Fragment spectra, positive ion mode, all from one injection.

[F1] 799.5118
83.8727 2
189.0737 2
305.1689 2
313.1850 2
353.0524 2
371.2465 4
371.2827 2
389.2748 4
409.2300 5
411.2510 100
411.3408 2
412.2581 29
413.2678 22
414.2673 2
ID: The ion is C48H72NaO8+. Confidence 0.99. Eluted at 235 s.

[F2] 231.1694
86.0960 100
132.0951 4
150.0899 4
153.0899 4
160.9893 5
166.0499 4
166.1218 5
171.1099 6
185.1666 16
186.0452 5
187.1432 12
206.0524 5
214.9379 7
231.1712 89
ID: Likely formula C11H22N2O3 ([M+H]+, ion C11H23N2O3+). Confidence 0.92. Eluted at 41 s.
Candidates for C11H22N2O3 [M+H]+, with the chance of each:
- Leucylvaline, CC(C)CC(N)C(=O)NC(C(=O)O)C(C)C: 14%
- H-Ile-Val-OH, CCC(C)C(N)C(=O)NC(C(=O)O)C(C)C: 14%
- none of these: 72%

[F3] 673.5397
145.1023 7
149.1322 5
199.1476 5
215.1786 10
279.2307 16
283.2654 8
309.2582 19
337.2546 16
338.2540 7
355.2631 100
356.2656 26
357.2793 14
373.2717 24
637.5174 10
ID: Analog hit: *OC1CCC2(C)C(C1)CC(O)C1C2CC(O)C2(C)C(C(C)CCC(=O)O)CCC12 with * = one 18:3 acyl chain | [M+H]+ | delta +4.0313 | +H4. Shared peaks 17, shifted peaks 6. So [M+H]+ of C42H72O6. The scaffold is a hypothesis. Eluted at 493 s.

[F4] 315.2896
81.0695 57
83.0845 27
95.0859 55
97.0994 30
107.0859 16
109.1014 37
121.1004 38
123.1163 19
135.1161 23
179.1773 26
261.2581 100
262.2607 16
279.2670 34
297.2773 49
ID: Likely formula C19H38O3 ([M+H]+, ion C19H39O3+). Confidence 0.86. Eluted at 333 s.

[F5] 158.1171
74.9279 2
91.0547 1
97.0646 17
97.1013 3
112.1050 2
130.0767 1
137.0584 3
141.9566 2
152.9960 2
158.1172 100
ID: The ion is C8H16NO2+. Confidence 0.95. Eluted at 130 s.

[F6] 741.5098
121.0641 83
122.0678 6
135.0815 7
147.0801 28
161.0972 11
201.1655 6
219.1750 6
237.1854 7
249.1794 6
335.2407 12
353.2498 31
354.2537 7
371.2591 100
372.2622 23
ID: The ion is C48H69O6+. Confidence 0.99. Eluted at 273 s.

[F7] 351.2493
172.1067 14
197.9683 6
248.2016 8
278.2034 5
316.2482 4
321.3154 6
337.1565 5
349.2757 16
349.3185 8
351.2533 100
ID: Unknown. Eluted at 330 s.

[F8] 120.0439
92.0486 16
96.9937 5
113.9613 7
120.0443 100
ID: Likely formula C7H5NO ([M+H]+, ion C7H6NO+). Confidence 0.92. Eluted at 111 s.
Candidates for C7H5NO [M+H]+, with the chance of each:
- 2-Hydroxybenzonitrile, N#Cc1ccccc1O: 30%
- Anthranil, c1ccc2nocc2c1: 7%
- 4-Hydroxybenzonitrile, N#Cc1ccc(O)cc1: 7%
- none of these: 56%

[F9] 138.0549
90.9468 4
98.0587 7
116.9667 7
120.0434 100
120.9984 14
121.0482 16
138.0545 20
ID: The ion is C7H8NO2+. Confidence 1.00. Eluted at 112 s.

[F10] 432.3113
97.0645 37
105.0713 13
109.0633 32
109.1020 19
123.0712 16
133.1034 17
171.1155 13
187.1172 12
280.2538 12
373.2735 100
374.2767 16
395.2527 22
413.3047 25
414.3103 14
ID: The ion is C26H42NO4+. Confidence 0.95. Eluted at 295 s.

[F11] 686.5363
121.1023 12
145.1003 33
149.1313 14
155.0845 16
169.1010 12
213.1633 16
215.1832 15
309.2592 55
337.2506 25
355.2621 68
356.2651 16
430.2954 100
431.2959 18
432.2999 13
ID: Likely formula C42H71NO6 ([M+H]+, ion C42H72NO6+). Confidence 0.93. Eluted at 535 s.
Candidates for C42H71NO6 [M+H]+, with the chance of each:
- CCCCCCCCCCCCCCCC(=O)OC1CCC2(C)C(CCC3C2CC(=O)C2(C)C(C(C)CCC(=O)NCC(=O)O)CCC32)C1 (in silico): 21%
- none of these: 79%

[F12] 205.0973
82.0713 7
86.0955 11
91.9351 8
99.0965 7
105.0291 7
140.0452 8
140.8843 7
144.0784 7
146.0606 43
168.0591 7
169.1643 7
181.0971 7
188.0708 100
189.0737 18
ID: Likely formula C11H12N2O2 ([M+H]+, ion C11H13N2O2+). Confidence 0.91. Eluted at 50 s.
Candidates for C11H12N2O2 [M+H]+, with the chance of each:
- Tryptophan, NC(Cc1c[nH]c2ccccc12)C(=O)O: 10%
- 2-(1H-indol-3-ylmethylamino)acetic acid, O=C(O)CNCc1c[nH]c2ccccc12: 7%
- none of these: 83%

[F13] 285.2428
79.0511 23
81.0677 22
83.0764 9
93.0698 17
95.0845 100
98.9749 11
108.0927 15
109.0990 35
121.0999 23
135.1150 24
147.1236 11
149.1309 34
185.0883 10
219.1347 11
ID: The ion is C17H33O3+. Confidence 0.99. Eluted at 242 s.

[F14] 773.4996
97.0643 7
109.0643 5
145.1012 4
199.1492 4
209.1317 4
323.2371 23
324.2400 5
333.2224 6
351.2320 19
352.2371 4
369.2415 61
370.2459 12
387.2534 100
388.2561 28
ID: The ion is C48H69O8+. Confidence 0.93. Eluted at 217 s.

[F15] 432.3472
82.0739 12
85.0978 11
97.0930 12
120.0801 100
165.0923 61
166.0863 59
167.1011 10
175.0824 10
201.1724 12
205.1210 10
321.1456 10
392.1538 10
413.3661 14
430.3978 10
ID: The ion is C27H46NO3+. Confidence 1.00. Eluted at 448 s.

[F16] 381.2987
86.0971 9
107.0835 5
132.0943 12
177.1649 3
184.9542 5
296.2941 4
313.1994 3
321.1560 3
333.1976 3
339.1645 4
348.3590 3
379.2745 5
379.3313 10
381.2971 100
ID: Unknown. Eluted at 411 s.

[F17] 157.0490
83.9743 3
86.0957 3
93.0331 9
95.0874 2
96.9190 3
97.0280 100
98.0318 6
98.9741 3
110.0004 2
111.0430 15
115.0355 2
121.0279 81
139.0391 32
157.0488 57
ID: The ion is C7H9O4+. Confidence 0.94. Eluted at 36 s.

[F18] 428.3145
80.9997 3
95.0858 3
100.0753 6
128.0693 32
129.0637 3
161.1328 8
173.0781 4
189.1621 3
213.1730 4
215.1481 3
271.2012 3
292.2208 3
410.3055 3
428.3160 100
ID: The ion is C27H42NO3+. Confidence 0.93. Eluted at 178 s.

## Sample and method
Species: Homo sapiens
Acquired on: maXis
Extract: methanol-water (1:1)
Material: feces
Clinical group: liver cirrhosis
Method: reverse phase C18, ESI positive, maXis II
Title: twin study
